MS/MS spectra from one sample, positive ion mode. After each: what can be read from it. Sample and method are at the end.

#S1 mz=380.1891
m/z 79.0544/18 | 97.0648/36 | 128.0618/23 | 131.0855/65 C10H11+ | 143.0855/1000 C11H11+ | 145.1011/91 C11H13+ | 167.0856/19 | 181.1009/21 | 183.1170/23 | 199.1483/23 | 209.1325/252 C16H17+ | 227.1430/291 C16H19O+ | 245.1534/360 C16H21O2+.
ID: Ion formula probably C20H30NO4S+. tR 208 s.

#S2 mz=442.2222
m/z 102.0548/120 C4H8NO2+ | 115.0759/46 C6H11O2+ | 117.0908/307 C6H13O2+ | 128.0615/41 | 130.1058/26 | 131.0857/38 | 142.8348/30 | 143.0854/1000 C11H11+ | 145.1013/111 C11H13+ | 161.0597/109 C10H9O2+ | 167.0859/41 C13H11+ | 175.1327/146 C9H19O3+ | 178.0857/375 C10H12NO2+ | 180.1023/35 | 187.0754/206 C12H11O2+ | 207.0647/34 | 209.1316/223 C16H17+ | 215.0707/51 C13H11O3+ | 224.0917/475 C11H14NO4+ | 227.1433/335 C16H19O+ | 233.0811/115 C13H13O4+ | 245.1536/287 C16H21O2+ | 361.1778/55 | 369.0358/58 | 378.2061/66 C24H28NO3+ (loss of CH2O2 + H2O) | 396.2169/62 C24H30NO4+ (loss of CH2O2) | 424.0704/60.
ID: Ion formula C25H32NO6+; adduct and structure open. tR 208 s.

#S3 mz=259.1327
m/z 91.0540/73 C7H7+ | 97.0648/43 C6H9O+ | 101.0233/162 | 117.0699/57 C9H9+ | 128.0623/42 | 129.0697/794 C10H9+ | 131.0854/1000 C10H11+ | 141.0697/167 C11H9+ | 143.0855/266 C11H11+ | 145.0648/105 C10H9O+ | 153.0697/127 C12H9+ | 155.0853/210 C12H11+ | 157.0648/323 C11H9O+ | 157.1012/443 C12H13+ | 159.0804/358 C11H11O+ | 165.0699/58 C13H9+ (loss of C3H10O3) | 166.0774/89 | 167.0856/175 C13H11+ (loss of C3H8O3) | 169.1010/84 C13H13+ (loss of C3H6O3) | 171.0805/96 C12H11O+ (loss of C4H8O2) | 171.1168/262 C13H15+ (loss of C3H4O3) | 179.0853/78 | 180.0933/58 | 181.0651/51 | 181.1010/820 C14H13+ (loss of C2H6O3) | 183.0800/56 | 185.0958/112 C13H13O+ (loss of C3H6O2) | 185.1324/102 C14H17+ (loss of C2H2O3) | 195.1166/614 C15H15+ (loss of CH2O2 + H2O) | 199.0755/72 C13H11O2+ (loss of C3H8O) | 199.1117/397 C14H15O+ (loss of C2H4O2) | 205.1005/65 | 213.1276/169 C15H17O+ (loss of CH2O2) | 223.1119/145 C16H15O+ (loss of 2 H2O) | 241.1221/275 C16H17O2+ (loss of H2O) | 259.1328/521 precursor.
ID: Level 3: related to the [M+H-H2O]+ ion of 10,12-dihydroxy-9-methyl-4,13-dimethylene-6-oxatricyclo[7.4.0.0<3,7>]tridecan- 5-one, C=C1C(=O)OC2CC3(C)C(O)CC(O)C(=C)C3CC12, with +C (+12.0000 Da). That gives C16H19O3+. The scaffold is a hypothesis. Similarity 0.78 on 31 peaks. tR 210 s.

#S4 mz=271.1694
m/z 81.0700/49 C6H9+ | 83.0858/18 | 87.0440/18 | 91.0544/81 C7H7+ | 95.0855/74 C7H11+ | 117.0698/74 C9H9+ | 128.0615/16 | 129.0698/382 C10H9+ | 131.0853/23 | 141.0698/416 C11H9+ | 143.0854/231 C11H11+ | 155.0855/795 C12H11+ | 157.1012/142 C12H13+ | 165.0693/43 | 167.0853/118 C13H11+ | 169.1012/448 C13H13+ | 171.1166/161 C13H15+ | 179.0853/237 | 181.1008/51 C14H13+ (loss of C4H10O2) | 183.0805/104 C13H11O+ (loss of C5H12O) | 183.1167/95 C14H15+ (loss of C4H8O2) | 185.0960/223 C13H13O+ (loss of C5H10O) | 193.1010/233 C15H13+ (loss of C3H10O2) | 197.0959/1000 C14H13O+ (loss of C4H10O) | 197.1334/58 | 201.0907/56 C13H13O2+ (loss of C5H10) | 207.1175/43 C16H15+ (loss of C2H8O2) | 209.1327/93 C16H17+ (loss of C2H6O2) | 211.1119/139 C15H15O+ (loss of C3H8O) | 211.1477/265 C16H19+ (loss of C2H4O2) | 215.1067/187 C14H15O2+ (loss of C4H8) | 225.1636/104 C17H21+ (loss of CH2O2) | 235.1481/302 C18H19+ (loss of 2 H2O) | 235.1703/18 | 253.1584/659 C18H21O+ (loss of H2O) | 255.9788/105.
ID: Ion formula C18H23O2+; adduct and structure open. tR 210 s.

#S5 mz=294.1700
m/z 91.0542/33 | 115.0541/27 | 117.0700/42 C9H9+ | 129.0698/508 C10H9+ | 131.0856/74 C10H11+ | 141.0697/553 C11H9+ | 143.0854/184 C11H11+ | 153.0698/49 C12H9+ | 155.0854/516 C12H11+ | 157.0650/24 | 157.1013/90 C12H13+ | 159.0803/35 | 165.0699/81 C13H9+ | 166.0780/74 | 167.0855/121 C13H11+ | 169.1011/263 C13H13+ | 171.0800/24 | 171.1168/415 C13H15+ | 174.0453/50 | 179.0855/415 C14H11+ | 180.0933/41 | 181.1011/627 C14H13+ | 183.0804/384 C13H11O+ | 185.0960/35 | 185.1324/24 | 195.1167/378 C15H15+ (loss of CH9NO4) | 197.0959/1000 C14H13O+ (loss of C2H11NO3) | 199.1116/678 C14H15O+ (loss of C2H9NO3) | 201.0909/238 C13H13O2+ (loss of C3H11NO2) | 205.1015/47 C16H13+ (loss of H11NO4) | 213.1279/55 C15H17O+ (loss of CH7NO3) | 222.0587/40 | 223.1120/75 C16H15O+ (loss of H9NO3) | 241.1222/118 C16H17O2+ (loss of 2 H2O + NH3) | 251.0970/41 | 259.1325/63 C16H19O3+ (loss of H2O + NH3).
ID: Ion formula C16H24NO4+; adduct and structure open. tR 211 s.

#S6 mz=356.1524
m/z 88.0215/36 | 90.0371/26 | 102.0549/117 C4H8NO2+ | 119.0160/21 | 125.0053/24 | 134.0270/44 C4H8NO2S+ | 137.0596/645 C8H9O2+ | 150.0583/173 C5H12NO2S+ | 153.0546/38 | 153.0907/15 | 155.0164/24 | 165.0909/1000 C10H13O2+ | 183.0109/130 C8H7O3S+ | 185.0268/26 | 207.0878/12 | 207.1377/103 C13H19O2+ | 209.0263/28 | 223.1329/12 | 225.1273/11 | 241.0889/13 | 251.1100/10 | 253.0889/26 | 255.0318/274 C11H11O5S+ | 255.1051/12 | 267.1045/14 | 269.1194/11 | 277.1675/17 | 279.1033/18 | 292.1366/13 | 310.1465/165 C16H24NO3S+ (loss of CH2O2) | 325.1101/67 C16H21O5S+ (loss of CH5N) | 328.1561/11 | 356.1525/290 precursor.
ID: Ion C17H26NO5S+, likely [M+H]+ of C17H25NO5S; structure open. tR 211 s.

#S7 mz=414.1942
m/z 87.0263/85 C4H7S+ | 88.0216/111 C3H6NS+ | 88.0393/65 C3H6NO2+ | 95.0730/25 | 102.0550/24 | 111.0440/28 | 128.0527/624 C6H10NS+ | 130.0684/137 C6H12NS+ | 134.0269/522 C4H8NO2S+ | 146.0269/58 C5H8NO2S+ | 153.0910/88 C9H13O2+ | 154.0684/123 C8H12NS+ | 156.0842/49 C8H14NS+ | 159.0473/171 C7H11O2S+ | 161.0631/34 | 170.0998/87 C9H16NS+ | 172.0426/45 C7H10NO2S+ | 172.0791/39 | 172.1154/26 | 185.0678/27 | 188.0738/62 C8H14NO2S+ | 200.0738/1000 C9H14NO2S+ | 201.0952/35 | 202.0894/207 C9H16NO2S+ | 213.1126/61 C11H17O4+ | 228.0690/28 | 239.1281/24 | 242.1208/176 C12H20NO2S+ | 244.1363/41 C12H22NO2S+ | 246.0789/47 C10H16NO4S+ | 256.1541/33 | 281.1744/54 C16H25O4+ | 354.1727/36 | 368.1892/69 C19H30NO4S+ (loss of CH2O2) | 382.1685/38 | 414.1944/837 precursor.
ID: Ion formula probably C20H32NO6S+. tR 213 s.

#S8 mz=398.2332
m/z 79.0546/15 | 83.0489/12 | 97.0650/18 | 101.0599/22 | 105.0701/21 | 117.0699/51 C9H9+ | 128.0621/13 | 131.0853/41 C10H11+ | 137.0594/114 C8H9O2+ | 143.0855/1000 C11H11+ | 144.1381/27 | 145.0647/117 C10H9O+ | 145.1008/103 C11H13+ | 161.0957/12 | 163.0753/330 C10H11O2+ | 180.1018/357 C10H14NO2+ | 181.1002/13 | 183.1159/16 | 189.0907/260 C12H13O2+ | 199.1477/17 | 204.8290/13 | 209.1326/241 C16H17+ | 227.1430/320 C16H19O+ | 245.1534/472 C16H21O2+ | 263.1644/18 | 338.1734/14 | 363.1948/26 | 370.0330/50 | 381.2035/15 | 398.2325/76 precursor.
ID: Ion formula C24H32NO4+; adduct and structure open. tR 215 s.

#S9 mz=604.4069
m/z 86.0965/1000 C5H12N+ | 120.0807/126 C8H10N+ | 166.0865/55 C9H12NO2+ | 185.1648/729 C10H21N2O+ | 199.1803/333 C11H23N2O+ | 213.1597/975 C11H21N2O2+ | 216.0282/12 | 227.1756/263 C12H23N2O2+ | 233.1643/11 | 234.0395/48 C11H8NO5+ | 279.1705/115 C15H23N2O3+ | 281.2219/72 C16H29N2O2+ | 326.2435/425 C17H32N3O3+ | 349.0272/19 | 358.1761/12 | 367.0359/53 | 376.1856/14 | 392.2540/42 C21H34N3O4+ | 411.3328/56 C22H43N4O3+ | 423.0635/62 | 439.3290/55.
ID: Ion C32H54N5O6+, likely [M+H]+ of C32H53N5O6; structure open. tR 215 s.

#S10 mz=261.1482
m/z 79.0545/79 C6H7+ | 81.0701/107 C6H9+ | 83.0492/79 | 91.0543/112 C7H7+ | 93.0700/96 C7H9+ | 105.0699/215 C8H9+ | 107.0856/115 C8H11+ | 111.0805/80 | 113.0595/186 | 117.0699/392 C9H9+ | 129.0698/269 C10H9+ | 131.0854/374 C10H11+ | 133.0649/45 C9H9O+ | 133.1012/696 C10H13+ | 141.0698/537 C11H9+ | 143.0856/367 C11H11+ | 145.1011/93 C11H13+ | 152.1149/44 | 155.0856/441 C12H11+ | 157.1016/69 C12H13+ | 159.0805/760 C11H11O+ | 159.1170/93 C12H15+ | 169.1009/298 C13H13+ (loss of C3H8O3) | 171.1167/231 C13H15+ (loss of C3H6O3) | 173.1329/46 C13H17+ (loss of C3H4O3) | 179.0857/47 | 181.1014/287 C14H13+ (loss of C2H8O3) | 183.1169/160 C14H15+ (loss of C2H6O3) | 197.1324/1000 C15H17+ (loss of CH2O2 + H2O) | 207.1169/230 C16H15+ (loss of 3 H2O) | 208.1781/102 | 215.1431/253 C15H19O+ (loss of CH2O2) | 217.1228/44 | 225.1279/219 C16H17O+ (loss of 2 H2O) | 243.1387/286 C16H19O2+ (loss of H2O) | 261.1502/47 precursor.
ID: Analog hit: Damsin | C=C1C(=O)OC2C1CCC(C)C1CCC(=O)C12C | [M+H]+ | delta +12.0000 | +C. So [M+H]+ of C16H20O3. The scaffold is a hypothesis. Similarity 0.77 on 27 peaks. tR 216 s.

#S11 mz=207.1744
m/z 79.0544/7 | 81.0700/37 C6H9+ | 83.0492/17 | 83.0856/316 C6H11+ | 85.0649/8 | 85.1012/6 | 91.0540/16 | 93.0699/58 C7H9+ | 95.0855/120 C7H11+ | 97.1011/17 | 99.0804/10 | 105.0697/22 C8H9+ | 107.0854/102 C8H11+ | 109.0648/33 C7H9O+ (loss of C7H14) | 109.1011/139 C8H13+ (loss of C6H10O) | 111.0804/527 C7H11O+ (loss of C7H12) | 119.0855/52 C9H11+ (loss of C5H12O) | 121.1010/58 C9H13+ (loss of C5H10O) | 123.0803/133 C8H11O+ (loss of C6H12) | 123.1167/205 C9H15+ (loss of C5H8O) | 125.0961/13 | 133.1011/136 C10H13+ (loss of C4H10O) | 135.1167/40 C10H15+ (loss of C4H8O) | 137.0959/54 C9H13O+ (loss of C5H10) | 137.1322/40 C10H17+ (loss of C4H6O) | 147.1167/45 C11H15+ (loss of C3H8O) | 149.1324/99 C11H17+ (loss of C3H6O) | 151.1117/283 C10H15O+ (loss of C4H8) | 163.1481/13 | 165.1272/74 C11H17O+ (loss of C3H6) | 165.1636/13 | 179.0352/17 | 179.0856/6 | 179.1789/18 | 189.1636/92 C14H21+ (loss of H2O) | 207.1743/1000 precursor.
ID: Ion formula C14H23O+; adduct and structure open. tR 217 s.
Chance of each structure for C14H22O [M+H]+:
  CC(=O)C(C)=CC1C(C)=CCCC1(C)C: 8%
  alpha-Irone, CC(=O)C=CC1C(C)=CCC(C)C1(C)C: 5%
  something else: 87%

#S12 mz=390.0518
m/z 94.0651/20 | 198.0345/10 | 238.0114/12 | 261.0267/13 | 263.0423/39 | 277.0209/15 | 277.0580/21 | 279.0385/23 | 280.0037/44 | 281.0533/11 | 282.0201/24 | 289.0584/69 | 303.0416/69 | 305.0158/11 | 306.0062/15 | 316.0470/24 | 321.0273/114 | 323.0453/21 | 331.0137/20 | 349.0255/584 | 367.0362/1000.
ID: Not annotated. tR 218 s.

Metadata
Source: Pseudomonas
Mass spectrometer: Q Exactive
Study design: Bioactivity-guided fractionation of a crude Pseudomonas extract. The extract was separated by solid-phase extraction steps and numbered fractions, which were analysed by LC-MS/MS.
Fraction: 16
Project: Fractions Pseudomonas
Accession: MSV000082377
